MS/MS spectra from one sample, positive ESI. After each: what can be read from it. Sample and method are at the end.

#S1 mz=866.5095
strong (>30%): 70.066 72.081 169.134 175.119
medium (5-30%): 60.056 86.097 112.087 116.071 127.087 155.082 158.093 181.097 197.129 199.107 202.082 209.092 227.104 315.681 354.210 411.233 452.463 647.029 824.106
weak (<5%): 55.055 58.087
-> Likely formula C39H67N11O11 ([M+H]+, ion C39H68N11O11+). Likely class: Polypeptides. It comes off at 157 s.
Structure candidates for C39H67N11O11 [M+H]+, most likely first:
  CC(C)CC(NC(=O)C(NC(=O)C1CCCN1C(=O)C(N)CCC(=O)O)C(C)C)C(=O)NCC(=O)N1CCCC1C(=O)NC(C(=O)NC(CCCN=C(N)N)C(=O)O)C(C)C: 0.35
  none of these: 0.65
Peak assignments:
  55.055: C4H7+
  70.066: C4H8N+
  72.081: C4H10N+
  86.097: C5H12N+
  112.087: C5H10N3+
  116.071: C5H10NO2+
  127.087: C6H11N2O+
  155.082: C7H11N2O2+
  158.093: C6H12N3O2+
  169.134: C9H17N2O+
  175.119: C6H15N4O2+
  181.097: C9H13N2O2+
  197.129: C10H17N2O2+
  199.107: C9H15N2O3+
  202.082: C7H12N3O4+
  209.092: C10H13N2O3+
  227.104: C11H11N6+
  354.210: C11H28N7O6+

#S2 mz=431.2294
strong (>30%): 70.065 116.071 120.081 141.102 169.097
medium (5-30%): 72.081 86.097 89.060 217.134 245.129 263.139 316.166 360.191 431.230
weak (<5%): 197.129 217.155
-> Likely formula C22H30N4O5 ([M+H]+, ion C22H31N4O5+). Likely class: Polypeptides. It comes off at 160 s.
Structure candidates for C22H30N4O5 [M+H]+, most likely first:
  CC(N)C(=O)N1CCCC1C(=O)NC(Cc1ccccc1)C(=O)N1CCCC1C(=O)O (in silico): 0.22
  none of these: 0.78
Peak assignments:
  70.065: C4H8N+
  72.081: C4H10N+
  86.097: C5H12N+
  116.071: C5H10NO2+
  120.081: C8H10N+
  141.102: C7H13N2O+
  169.097: C8H13N2O2+
  197.129: C10H17N2O2+
  217.134: C13H17N2O+
  217.155: C10H21N2O3+
  245.129: C14H17N2O2+
  263.139: C14H19N2O3+
  316.166: C17H22N3O3+
  360.191: C19H26N3O4+
  431.230: precursor

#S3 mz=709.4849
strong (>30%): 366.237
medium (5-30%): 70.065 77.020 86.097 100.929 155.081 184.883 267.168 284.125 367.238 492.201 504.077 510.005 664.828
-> Likely formula C17H33N3O4 ([2M+Na]+, ion C34H66N6NaO8+). Another ion of the same compound would help confirm this. It comes off at 160 s.
Peak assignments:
  70.065: C4H8N+
  86.097: C5H12N+
  155.081: C7H11N2O2+
  267.168: C12H24N2NaO3+
  284.125: C12H18N3O5+
  366.237: C17H33N3NaO4+

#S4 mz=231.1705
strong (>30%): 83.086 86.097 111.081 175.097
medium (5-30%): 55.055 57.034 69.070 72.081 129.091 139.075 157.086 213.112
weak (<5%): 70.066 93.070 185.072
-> The ion is C11H23N2O3+. Likely class: Carboxylic acids and derivatives. May be an in-source fragment. It comes off at 161 s.
Peak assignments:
  55.055: C4H7+
  57.034: C3H5O+
  69.070: C5H9+
  70.066: C4H8N+
  72.081: C4H10N+
  83.086: C6H11+
  86.097: C5H12N+
  93.070: C7H9+
  111.081: C7H11O+
  129.091: C7H13O2+
  139.075: C8H11O2+
  157.086: C8H13O3+

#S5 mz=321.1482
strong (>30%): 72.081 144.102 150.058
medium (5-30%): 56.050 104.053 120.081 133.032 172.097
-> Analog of Leu-met (CSCCC(NC(=O)C(N)CC(C)C)C(=O)O); mass difference +58.0055, +C2H2O2. (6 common, 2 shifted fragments) So [M+H]+ of C13H24N2O5S. The formula is firmer than the structure. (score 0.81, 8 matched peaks). It comes off at 161 s.
Peak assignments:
  56.050: C3H6N+
  72.081: C4H10N+
  104.053: C4H10NS+
  120.081: C8H10N+
  133.032: C5H9O2S+
  144.102: C7H14NO2+
  150.058: C5H12NO2S+

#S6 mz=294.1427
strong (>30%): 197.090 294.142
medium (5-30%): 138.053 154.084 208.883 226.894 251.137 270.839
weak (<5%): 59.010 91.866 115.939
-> The ion is C12H21N3NaO4+. It comes off at 161 s.
Structure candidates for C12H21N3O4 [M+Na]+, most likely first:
  Val-Gly-Pro, CC(C)C(N)C(=O)NCC(=O)N1CCCC1C(=O)O: 0.14
  Gly-Val-Pro, CC(C)C(NC(=O)CN)C(=O)N1CCCC1C(=O)O: 0.06
  CC(C)CC(NC(N)=O)C(=O)OC(=O)C1CCCN1 (in silico): 0.04
  none of these: 0.76
Peak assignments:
  138.053: C5H9NNaO2+
  154.084: C6H13NNaO2+
  197.090: C7H14N2NaO3+
  251.137: C11H20N2NaO3+
  294.142: precursor

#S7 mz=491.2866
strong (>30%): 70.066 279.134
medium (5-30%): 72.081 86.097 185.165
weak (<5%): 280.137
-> Likely formula C25H38N4O6 ([M+H]+, ion C25H39N4O6+). It comes off at 163 s.
Structure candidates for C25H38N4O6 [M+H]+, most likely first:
  CCC(C)C(N)C(=O)NC(C(=O)N1CCCC1C(=O)NC(Cc1ccc(O)cc1)C(=O)O)C(C)C (in silico): 0.08
  CCC(C)C(NC(=O)C(N)C(C)C)C(=O)N1CCCC1C(=O)NC(Cc1ccc(O)cc1)C(=O)O (in silico): 0.03
  none of these: 0.89
Peak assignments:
  70.066: C4H8N+
  72.081: C4H10N+
  86.097: C5H12N+
  185.165: C10H21N2O+
  279.134: C14H19N2O4+

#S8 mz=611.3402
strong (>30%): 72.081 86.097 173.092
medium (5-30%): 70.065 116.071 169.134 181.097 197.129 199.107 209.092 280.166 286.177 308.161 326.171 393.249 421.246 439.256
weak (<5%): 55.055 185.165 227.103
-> Likely formula C28H46N6O9 ([M+H]+, ion C28H47N6O9+). Likely class: Polypeptides. It comes off at 163 s.
Structure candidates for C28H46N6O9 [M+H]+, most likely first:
  CC(C)CC(NC(=O)C(NC(=O)C1CCCN1C(=O)C(N)CCC(=O)O)C(C)C)C(=O)NCC(=O)N1CCCC1C(=O)O (in silico): 0.09
  CCC(C)C(NC(=O)C(NC(=O)C1CCCN1C(=O)C(N)CCC(=O)O)C(C)C)C(=O)NCC(=O)N1CCCC1C(=O)O (in silico): 0.05
  none of these: 0.86
Peak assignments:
  55.055: C4H7+
  70.065: C4H8N+
  72.081: C4H10N+
  86.097: C5H12N+
  116.071: C5H10NO2+
  169.134: C9H17N2O+
  173.092: C7H13N2O3+
  181.097: C9H13N2O2+
  185.165: C10H21N2O+
  197.129: C10H17N2O2+
  199.107: C9H15N2O3+
  209.092: C10H13N2O3+
  227.103: C10H15N2O4+
  280.166: C14H22N3O3+
  286.177: C13H24N3O4+
  308.161: C15H22N3O4+
  326.171: C15H24N3O5+
  421.246: C21H33N4O5+
  439.256: C21H35N4O6+

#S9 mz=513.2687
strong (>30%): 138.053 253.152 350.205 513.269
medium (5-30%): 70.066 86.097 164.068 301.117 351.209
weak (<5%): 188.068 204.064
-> Likely formula C25H38N4O6 ([M+Na]+, ion C25H38N4NaO6+). It comes off at 163 s.
Structure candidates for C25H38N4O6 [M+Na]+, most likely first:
  CCC(C)C(NC(=O)C(N)C(C)C)C(=O)N1CCCC1C(=O)NC(Cc1ccc(O)cc1)C(=O)O (in silico): 0.13
  CC(C)CC(NC(=O)C(N)C(C)C)C(=O)N1CCCC1C(=O)NC(Cc1ccc(O)cc1)C(=O)O (in silico): 0.08
  none of these: 0.79
Peak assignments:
  70.066: C4H8N+
  86.097: C5H12N+
  138.053: C5H9NNaO2+
  164.068: C7H11NNaO2+
  188.068: C9H11NNaO2+
  204.064: C9H11NNaO3+
  253.152: C11H22N2NaO3+
  301.117: C14H18N2NaO4+
  350.205: C16H29N3NaO4+
  513.269: precursor

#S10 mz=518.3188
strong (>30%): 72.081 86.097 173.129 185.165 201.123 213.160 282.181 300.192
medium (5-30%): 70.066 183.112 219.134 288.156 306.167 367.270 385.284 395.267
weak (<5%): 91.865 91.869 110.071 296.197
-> Likely formula C23H43N5O8 ([M+H]+, ion C23H44N5O8+). It comes off at 164 s.
Peak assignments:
  70.066: C4H8N+
  72.081: C4H10N+
  86.097: C5H12N+
  110.071: C5H8N3+
  173.129: C8H17N2O2+
  185.165: C10H21N2O+
  201.123: C9H17N2O3+
  213.160: C11H21N2O2+
  219.134: C9H19N2O4+
  282.181: C14H24N3O3+
  288.156: C12H22N3O5+
  296.197: C15H26N3O3+
  300.192: C14H26N3O4+
  306.167: C12H24N3O6+
  395.267: C20H35N4O4+

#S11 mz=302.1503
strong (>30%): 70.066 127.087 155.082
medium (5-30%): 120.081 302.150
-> The ion is C16H20N3O3+. It comes off at 165 s.
Peak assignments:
  70.066: C4H8N+
  120.081: C8H10N+
  127.087: C6H11N2O+
  155.082: C7H11N2O2+
  302.150: precursor

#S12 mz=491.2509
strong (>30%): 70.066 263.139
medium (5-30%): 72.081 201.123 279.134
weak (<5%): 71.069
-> Likely formula C24H34N4O7 ([M+H]+, ion C24H35N4O7+). Likely class: Carboxylic acids and derivatives. It comes off at 166 s.
Structure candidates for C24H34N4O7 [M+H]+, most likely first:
  CC(C)C(N)C(=O)NC(CCC(=O)O)C(=O)N1CCCC1C(=O)NC(Cc1ccccc1)C(=O)O (in silico): 0.09
  CC(C)C(NC(=O)C(N)CCC(=O)O)C(=O)N1CCCC1C(=O)NC(Cc1ccccc1)C(=O)O (in silico): 0.04
  none of these: 0.87
Peak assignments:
  70.066: C4H8N+
  72.081: C4H10N+
  201.123: C9H17N2O3+
  263.139: C14H19N2O3+
  279.134: C14H19N2O4+

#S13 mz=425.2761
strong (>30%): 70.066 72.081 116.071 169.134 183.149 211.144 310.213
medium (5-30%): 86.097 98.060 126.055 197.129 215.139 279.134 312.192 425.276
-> Likely formula C21H36N4O5 ([M+H]+, ion C21H37N4O5+). It comes off at 169 s.
Structure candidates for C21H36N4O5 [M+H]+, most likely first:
  CC(C)CC(N)C(=O)N1CCCC1C(=O)NC(C(=O)N1CCCC1C(=O)O)C(C)C (in silico): 0.11
  CCC(C)C(N)C(=O)N1CCCC1C(=O)NC(C(=O)N1CCCC1C(=O)O)C(C)C (in silico): 0.03
  none of these: 0.86
Peak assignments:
  70.066: C4H8N+
  72.081: C4H10N+
  86.097: C5H12N+
  98.060: C5H8NO+
  116.071: C5H10NO2+
  126.055: C6H8NO2+
  169.134: C9H17N2O+
  183.149: C10H19N2O+
  197.129: C10H17N2O2+
  211.144: C11H19N2O2+
  215.139: C10H19N2O3+
  279.134: C14H19N2O4+
  310.213: C16H28N3O3+
  312.192: C15H26N3O4+
  425.276: precursor

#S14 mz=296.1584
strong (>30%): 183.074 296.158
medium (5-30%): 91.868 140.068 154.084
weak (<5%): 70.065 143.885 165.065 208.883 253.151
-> Likely formula C12H23N3O4 ([M+Na]+, ion C12H23N3NaO4+). Likely class: Carboxylic acids and derivatives. It comes off at 172 s.
Structure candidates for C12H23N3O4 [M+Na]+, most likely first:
  CC(C)CC(NC(=O)C(NC(N)=O)C(C)C)C(=O)O: 0.13
  none of these: 0.87
Peak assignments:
  70.065: C4H8N+
  154.084: C6H13NNaO2+
  183.074: C6H12N2NaO3+
  296.158: precursor

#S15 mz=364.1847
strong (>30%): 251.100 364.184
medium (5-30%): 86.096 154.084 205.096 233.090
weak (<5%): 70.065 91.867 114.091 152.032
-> Likely formula C16H27N3O5 ([M+Na]+, ion C16H27N3NaO5+). It comes off at 175 s.
Structure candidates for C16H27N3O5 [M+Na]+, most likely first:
  CC(C)CC(NC(=O)C(NC(=O)C1CCC(=O)N1)C(C)C)C(=O)O (in silico): 0.10
  CCC(C)C(NC(=O)C(NC(=O)C1CCC(=O)N1)C(C)C)C(=O)O (in silico): 0.03
  none of these: 0.87
Peak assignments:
  70.065: C4H8N+
  86.096: C5H12N+
  114.091: C6H12NO+
  152.032: C5H7NNaO3+
  154.084: C6H13NNaO2+
  205.096: C9H14N2NaO2+
  233.090: C10H14N2NaO3+
  251.100: C10H16N2NaO4+
  364.184: precursor

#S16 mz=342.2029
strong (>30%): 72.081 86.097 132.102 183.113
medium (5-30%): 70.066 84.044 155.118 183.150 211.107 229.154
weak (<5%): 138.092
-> Likely formula C16H27N3O5 ([M+H]+, ion C16H28N3O5+). Likely class: Carboxylic acids and derivatives. It comes off at 175 s.
Structure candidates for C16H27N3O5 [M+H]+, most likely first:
  CC(C)CC(NC(=O)C(NC(=O)C1CCC(=O)N1)C(C)C)C(=O)O (in silico): 0.09
  CCC(C)C(NC(=O)C(NC(=O)C1CCC(=O)N1)C(C)C)C(=O)O (in silico): 0.04
  none of these: 0.87
Peak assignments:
  70.066: C4H8N+
  72.081: C4H10N+
  84.044: C4H6NO+
  86.097: C5H12N+
  132.102: C6H14NO2+
  138.092: C8H12NO+
  155.118: C8H15N2O+
  183.113: C9H15N2O2+
  183.150: C10H19N2O+
  211.107: C10H15N2O3+
  229.154: C11H21N2O3+

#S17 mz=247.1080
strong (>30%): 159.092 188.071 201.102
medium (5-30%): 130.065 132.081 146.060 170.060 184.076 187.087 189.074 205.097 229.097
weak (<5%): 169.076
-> [M+H]+ of N-Acetyltryptophan (C13H14N2O3); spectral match. CC(O)=NC(Cc1c[nH]c2ccccc12)C(=O)O. Compound class: Organic acids and derivatives > Carboxylic acids and derivatives. It comes off at 177 s.
Peak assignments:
  130.065: C9H8N+ indolylmethyl (quinolinium)
  132.081: C9H10N+ (piece *Cc1c[nH]c2ccccc12)
  146.060: C9H8NO+
  159.092: C10H11N2+ tryptophan immonium
  169.076: C11H9N2+
  170.060: C11H8NO+
  184.076: C12H10NO+
  187.087: C11H11N2O+
  188.071: C11H10NO2+ (piece *C(Cc1c[nH]c2ccccc12)C(=O)O)
  201.102: C12H13N2O+
  205.097: C11H13N2O2+
  229.097: C13H13N2O2+

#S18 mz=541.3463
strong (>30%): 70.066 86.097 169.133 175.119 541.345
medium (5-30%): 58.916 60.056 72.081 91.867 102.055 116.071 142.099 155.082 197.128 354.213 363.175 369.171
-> Likely formula C24H44N8O6 ([M+H]+, ion C24H45N8O6+). Likely class: Polypeptides. It comes off at 181 s.
Peak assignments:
  70.066: C4H8N+
  72.081: C4H10N+
  86.097: C5H12N+
  102.055: C4H8NO2+
  116.071: C5H10NO2+
  155.082: C7H11N2O2+
  169.133: C9H17N2O+
  175.119: C6H15N4O2+
  197.128: C10H17N2O2+
  354.213: C16H28N5O4+
  541.345: precursor

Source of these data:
Source: Pseudomonas psychrophila
Instrument: Q Exactive
Preparation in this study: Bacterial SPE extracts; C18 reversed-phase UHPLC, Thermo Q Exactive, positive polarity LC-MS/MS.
Treatment: 3 mM iron added
Method: C18 RP, positive, Q Exactive
Dose: 3 mM
Dataset: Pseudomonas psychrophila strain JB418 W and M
Tags: bacteria, cheese culture
